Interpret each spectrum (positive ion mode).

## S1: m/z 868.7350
**top (above 60% of base peak)** 571.4698, 868.7323 [precursor]
**high (25-60%)** 573.4857, 597.4861 [C39H65O4+], 851.7097 [C55H95O6+ (NH3 lost)]
**mid (5-25%)** 599.5010, 833.6981
**low (below 5%)** 261.2218 [C18H29O+], 337.2736 [C21H37O3+], 569.4532, 575.5021, 595.4698, 601.5081, 865.9483
Call: triacylglycerol; TG 52:6; C55H94O6; [M+NH4]+. Observed at 9.8 min.

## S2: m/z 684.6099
**top (above 60% of base peak)** 684.6086 [precursor]
**high (25-60%)** 411.3470 [C25H47O4+]
**mid (5-25%)** 439.3767, 467.4059, 495.4377, 523.4666, 551.5010
**low (below 5%)** 369.3456, 383.3145 [C23H43O4+], 579.5338
Call: Level 3: TG 38:0 | C41H78O6 | [M+NH4]+. Sum composition; the individual chains are not resolved. Observed at 9.2 min.

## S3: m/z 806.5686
**top (above 60% of base peak)** 806.5641 [precursor]
**mid (5-25%)** 184.0734 [C5H15NO4P+], 493.4243 [C31H57O4+], 495.4443, 519.4344, 521.4550 [C33H61O4+], 547.4699, 549.4879 [C35H65O4+], 575.5011
**low (below 5%)** 509.4447, 605.5322 [C42H69O2+], 747.4841, 771.6641, 788.7675
Call: PC 38:6, C46H80NO8P, [M+H]+; phosphatidylcholine by its class-specific fragments. Observed at 9.9 min.

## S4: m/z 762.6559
**top (above 60% of base peak)** 762.6587 [precursor]
**mid (5-25%)** 463.3763, 465.3922, 467.4091 [C29H55O4+], 489.3926 [C31H53O4+], 491.4084 [C31H55O4+], 547.4698, 575.5000, 603.5318
**low (below 5%)** 184.0732, 517.4248 [C33H57O4+], 545.4526, 573.4868 [C37H65O4+], 680.6206 [C42H82NO5+ (C5H6O lost)]
Call: Level 3: TG 44:3 | C47H84O6 | [M+NH4]+. Sum composition; the individual chains are not resolved. Observed at 9.4 min.

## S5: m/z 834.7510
**top (above 60% of base peak)** 834.7508 [precursor]
**high (25-60%)** 535.4715 [C34H63O4+], 537.4864 [C34H65O4+], 561.4868 [C36H65O4+], 563.5022 [C36H67O4+], 575.5021 [C37H67O4+]
**mid (5-25%)** 547.4701, 549.4866 [C35H65O4+], 577.5159, 589.5179 [C38H69O4+]
**low (below 5%)** 603.5300, 817.7249
Call: Level 3: TG 49:2 | C52H96O6 | [M+NH4]+. Observed at 10.3 min.

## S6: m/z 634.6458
**top (above 60% of base peak)** 634.6482 [precursor]
**mid (5-25%)** 266.2838 [C18H36N+], 368.3900 [C24H50NO+], 616.6384 [C42H82NO+ (H2O lost)]
**low (below 5%)** 268.3001 [C18H38N+], 284.2970 [C18H38NO+]
Call: Composition C42H84NO2+; not identified further. Observed at 9.1 min.

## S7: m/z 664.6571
**top (above 60% of base peak)** 646.6492 [C43H84NO2+ (H2O lost)]
**high (25-60%)** 278.2841 [C19H36N+]
**mid (5-25%)** 628.6359, 664.6577 [precursor]
**low (below 5%)** 266.2836, 296.2950 [C19H38NO+]
Call: Likely formula C43H85NO3 ([M+H]+, ion C43H86NO3+). Class: Sphingolipids. Observed at 9.1 min.

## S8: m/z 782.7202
**top (above 60% of base peak)** 782.7206 [precursor]
**high (25-60%)** 509.4549 [C32H61O4+], 523.4691, 537.4868 [C34H65O4+]
**mid (5-25%)** 184.0739, 495.4410 [C31H59O4+], 551.5032 [C35H67O4+], 565.5170
**low (below 5%)** 481.4234
Call: triacylglycerol; TG 45:0; C48H92O6; [M+NH4]+. Observed at 10.2 min.

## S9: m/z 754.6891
**top (above 60% of base peak)** 754.6893 [precursor]
**high (25-60%)** 481.4212, 495.4385, 509.4548 [C32H61O4+]
**mid (5-25%)** 523.4708 [C33H63O4+], 537.4851
**low (below 5%)** 211.2043, 467.3996, 467.4202, 551.4984, 565.5150, 565.5304
Call: triacylglycerol; TG 43:0; C46H88O6; [M+NH4]+. Observed at 9.9 min.

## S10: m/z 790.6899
**top (above 60% of base peak)** 790.6885 [precursor]
**high (25-60%)** 493.4244 [C31H57O4+]
**mid (5-25%)** 491.4084 [C31H55O4+], 495.4396 [C31H59O4+], 517.4237 [C33H57O4+], 519.4392 [C33H59O4+], 545.4542, 547.4705 [C35H63O4+], 573.4865 [C37H65O4+], 575.5020 [C37H67O4+], 601.5173 [C39H69O4+], 773.6626
**low (below 5%)** 521.4538, 755.6481
Call: Lipid: TG 46:3 (C49H88O6, [M+NH4]+). Observed at 9.7 min.

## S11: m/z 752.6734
**top (above 60% of base peak)** 752.6727 [precursor]
**mid (5-25%)** 453.3929 [C28H53O4+], 467.4150, 479.4034, 481.4237 [C30H57O4+], 493.4217, 495.4445 [C31H59O4+], 507.4369, 509.4561 [C32H61O4+], 535.4660, 563.5001, 577.5129, 734.7310
**low (below 5%)** 551.5035 [C35H67O4+]
Call: Lipid: TG 43:1 (C46H86O6, [M+NH4]+). Observed at 9.7 min.

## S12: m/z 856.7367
**top (above 60% of base peak)** 856.7355 [precursor]
**mid (5-25%)** 559.4693, 561.4865 [C36H65O4+], 597.4852, 599.5010, 839.7085
**low (below 5%)** 337.2740 [C21H37O3+], 557.4528, 563.5001, 571.4709 [C37H63O4+], 575.5028 [C37H67O4+], 585.4863 [C38H65O4+], 601.5177 [C39H69O4+], 838.8040
Call: Level 3: TG 51:5 | C54H94O6 | [M+NH4]+. Observed at 10.0 min.

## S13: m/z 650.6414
**top (above 60% of base peak)** 632.6337 [C42H82NO2+ (H2O lost)]
**high (25-60%)** 264.2688 [C18H34N+]
**mid (5-25%)** 282.2787 [C18H36NO+], 614.6210, 650.6438 [precursor]
**low (below 5%)** 278.2835
Call: ceramide; Cer 18:1;O2/24:0; C42H83NO3; [M+H]+. Observed at 8.9 min.

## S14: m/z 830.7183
**top (above 60% of base peak)** 830.7217 [precursor]
**mid (5-25%)** 533.4566 [C34H61O4+], 535.4736 [C34H63O4+], 559.4715 [C36H63O4+], 571.4689, 573.4846, 813.6923
**low (below 5%)** 531.4410 [C34H59O4+], 545.4565 [C35H61O4+], 547.4702, 561.4892 [C36H65O4+], 585.4852, 587.4998, 599.4979
Call: Lipid: TG 49:4 (C52H92O6, [M+NH4]+). Observed at 9.9 min.

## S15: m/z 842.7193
**top (above 60% of base peak)** 842.7163 [precursor]
**high (25-60%)** 545.4551 [C35H61O4+], 547.4703 [C35H63O4+], 571.4704 [C37H63O4+], 597.4857, 825.6930
**mid (5-25%)** 543.4388, 573.4851, 599.5009, 807.6807
**low (below 5%)** 261.2211 [C18H29O+], 337.2742, 601.5160, 840.0167
Call: [M+NH4]+ of TG 50:5, C53H92O6 (rule-based lipid annotation). Observed at 9.8 min.

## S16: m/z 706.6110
**top (above 60% of base peak)** 369.3508 [C27H45+]
**high (25-60%)** 671.5739
**mid (5-25%)** 367.3351 [C27H43+], 706.6149 [precursor]
**low (below 5%)** 303.2312 [C20H31O2+], 680.6238
Call: Lipid CE 20:4;O (C47H76O3, [M+NH4]+); chains and positions are not fixed. Observed at 9.3 min.

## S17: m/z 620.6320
**top (above 60% of base peak)** 620.6335 [precursor]
**high (25-60%)** 602.6243 [C41H80NO+ (H2O lost)]
**mid (5-25%)** 266.2839 [C18H36N+], 354.3733 [C23H48NO+]
**low (below 5%)** 254.2873, 284.2935, 525.2135, 537.2556
Call: Composition C41H82NO2+; not identified further. Class: Sphingolipids. Observed at 8.9 min.

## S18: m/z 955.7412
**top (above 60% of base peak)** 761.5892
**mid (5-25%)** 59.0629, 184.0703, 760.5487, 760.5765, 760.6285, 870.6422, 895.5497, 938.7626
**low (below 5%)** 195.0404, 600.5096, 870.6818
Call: Unassigned. Observed at 9.6 min.

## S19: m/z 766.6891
**top (above 60% of base peak)** 493.4245 [C31H57O4+], 766.6879 [precursor]
**high (25-60%)** 467.4092 [C29H55O4+], 495.4394 [C31H59O4+], 521.4550 [C33H61O4+], 549.4868 [C35H65O4+], 577.5176 [C37H69O4+]
**mid (5-25%)** 523.4704
Call: Lipid: TG 44:1 (C47H88O6, [M+NH4]+). Observed at 9.8 min.

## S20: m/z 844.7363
**top (above 60% of base peak)** 547.4697, 573.4857, 599.5011, 827.7099 [C53H95O6+ (NH3 lost)], 844.7341 [precursor]
**high (25-60%)** 545.4561 [C35H61O4+], 549.4873 [C35H65O4+], 571.4715 [C37H63O4+]
**mid (5-25%)** 261.2221 [C18H29O+], 263.2375 [C18H31O+], 575.5024 [C37H67O4+], 601.5171, 809.7008 [C53H93O5+ (H2O + NH3 lost)], 842.0234
Call: Level 3: TG 50:4 | C53H94O6 | [M+NH4]+. Observed at 10.0 min.

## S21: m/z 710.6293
**top (above 60% of base peak)** 710.6247 [precursor]
**high (25-60%)** 411.3456, 437.3605, 577.5164
**mid (5-25%)** 369.3530 [C27H45+], 439.3775 [C27H51O4+], 465.3907, 493.4276 [C31H57O4+], 521.4550 [C33H61O4+], 549.4894 [C35H65O4+]
**low (below 5%)** 409.3386, 467.4008, 605.5557, 692.6718
Call: Lipid: TG 40:1 (C43H80O6, [M+NH4]+). Observed at 9.3 min.

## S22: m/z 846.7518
**top (above 60% of base peak)** 547.4697, 549.4851, 573.4850, 575.5003, 601.5163, 846.7504 [precursor]
**high (25-60%)** 829.7264 [C53H97O6+ (NH3 lost)]
**mid (5-25%)** 263.2379 [C18H31O+], 603.5322, 811.7155 [C53H95O5+ (H2O + NH3 lost)], 844.0359
**low (below 5%)** 237.2219 [C16H29O+], 313.2743, 577.5160
Call: [M+NH4]+ of TG 50:3, C53H96O6 (rule-based lipid annotation). Observed at 10.2 min.

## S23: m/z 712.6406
**top (above 60% of base peak)** 712.6422 [precursor]
**high (25-60%)** 439.3776 [C27H51O4+], 467.4073
**mid (5-25%)** 411.3453, 495.4393 [C31H59O4+], 523.4712 [C33H63O4+], 551.4990
Call: Level 3: TG 40:0 | C43H82O6 | [M+NH4]+. Only the total of carbons and double bonds is known. Observed at 9.5 min.

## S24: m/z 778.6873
**top (above 60% of base peak)** 778.6832
**mid (5-25%)** 479.4102 [C30H55O4+], 481.4224, 505.4220, 507.4411 [C32H59O4+], 519.4340, 521.4537, 533.4539, 535.4722 [C34H63O4+], 561.4868 [C36H65O4+], 577.5190 [C37H69O4+], 743.6185
**low (below 5%)** 522.5242 [C34H68NO2+], 575.4989
Call: Formula only (level 4): ion C48H92NO6+; adduct uncertain. Observed at 9.8 min.

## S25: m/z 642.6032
**top (above 60% of base peak)** 607.5631
**high (25-60%)** 341.3044 [C21H41O3+]
**mid (5-25%)** 642.6060 [precursor]
Call: DG 18:0_18:0, C39H76O5, [M+NH4]+; diacylglycerol by its class-specific fragments. Observed at 8.9 min.

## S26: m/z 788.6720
**top (above 60% of base peak)** 788.6746 [precursor]
**mid (5-25%)** 184.0724, 489.3936 [C31H53O4+], 491.4086 [C31H55O4+], 493.4221, 517.4243 [C33H57O4+], 571.4740 [C37H63O4+], 573.4875 [C37H65O4+], 599.4999, 771.6496 [C49H87O6+ (NH3 lost)]
**low (below 5%)** 519.4373, 543.4396 [C35H59O4+], 545.4570 [C35H61O4+], 601.5143
Call: Lipid: TG 46:4 (C49H86O6, [M+NH4]+). Only the total of carbons and double bonds is known. Observed at 9.4 min.

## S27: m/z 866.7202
**top (above 60% of base peak)** 866.7201 [precursor]
**mid (5-25%)** 545.4561 [C35H61O4+], 547.4708 [C35H63O4+], 569.4530, 571.4723 [C37H63O4+], 573.4856, 595.4698, 599.5021 [C39H67O4+], 849.6931
**low (below 5%)** 285.2254, 593.4578 [C39H61O4+], 593.5117, 597.4882 [C39H65O4+], 621.4864 [C41H65O4+]
Call: Lipid: TG 52:7 (C55H92O6, [M+NH4]+). Observed at 9.7 min.

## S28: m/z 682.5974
**top (above 60% of base peak)** 682.5936 [precursor]
**high (25-60%)** 409.3315 [C25H45O4+], 577.5167
**mid (5-25%)** 383.3145 [C23H43O4+], 385.3435, 549.4875 [C35H65O4+], 664.6606
**low (below 5%)** 265.2526 [C18H33O+], 367.3392, 411.3488 [C25H47O4+], 437.3686, 665.4630, 665.5762 [C41H77O6+ (NH3 lost)], 672.6273
Call: [M+NH4]+ of TG 38:1, C41H76O6 (rule-based lipid annotation). Observed at 8.9 min.

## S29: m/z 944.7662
**top (above 60% of base peak)** 944.7664 [precursor]
**mid (5-25%)** 599.5020 [C39H67O4+], 623.5016 [C41H67O4+], 625.5164, 927.7410 [C61H99O6+ (NH3 lost)]
**low (below 5%)** 203.1802 [C15H23+], 269.2271 [C20H29+], 337.2735 [C21H37O3+], 339.2889 [C21H39O3+], 597.4858 [C39H65O4+], 621.4836, 645.4855, 647.5005, 649.5184 [C43H69O4+]
Call: Level 3: TG 58:10 | C61H98O6 | [M+NH4]+. Observed at 10.0 min.

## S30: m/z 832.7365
**top (above 60% of base peak)** 832.7350 [precursor]
**high (25-60%)** 535.4708 [C34H63O4+]
**mid (5-25%)** 533.4520, 537.4866 [C34H65O4+], 547.4694, 559.4692, 561.4862 [C36H65O4+], 573.4862 [C37H65O4+], 575.5007, 587.5011, 815.7053
**low (below 5%)** 563.5017 [C36H67O4+], 589.5175 [C38H69O4+], 601.5150
Call: Lipid: TG 49:3 (C52H94O6, [M+NH4]+). Observed at 10.1 min.

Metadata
Run type: pooled QC
Method: positive mode
Dataset: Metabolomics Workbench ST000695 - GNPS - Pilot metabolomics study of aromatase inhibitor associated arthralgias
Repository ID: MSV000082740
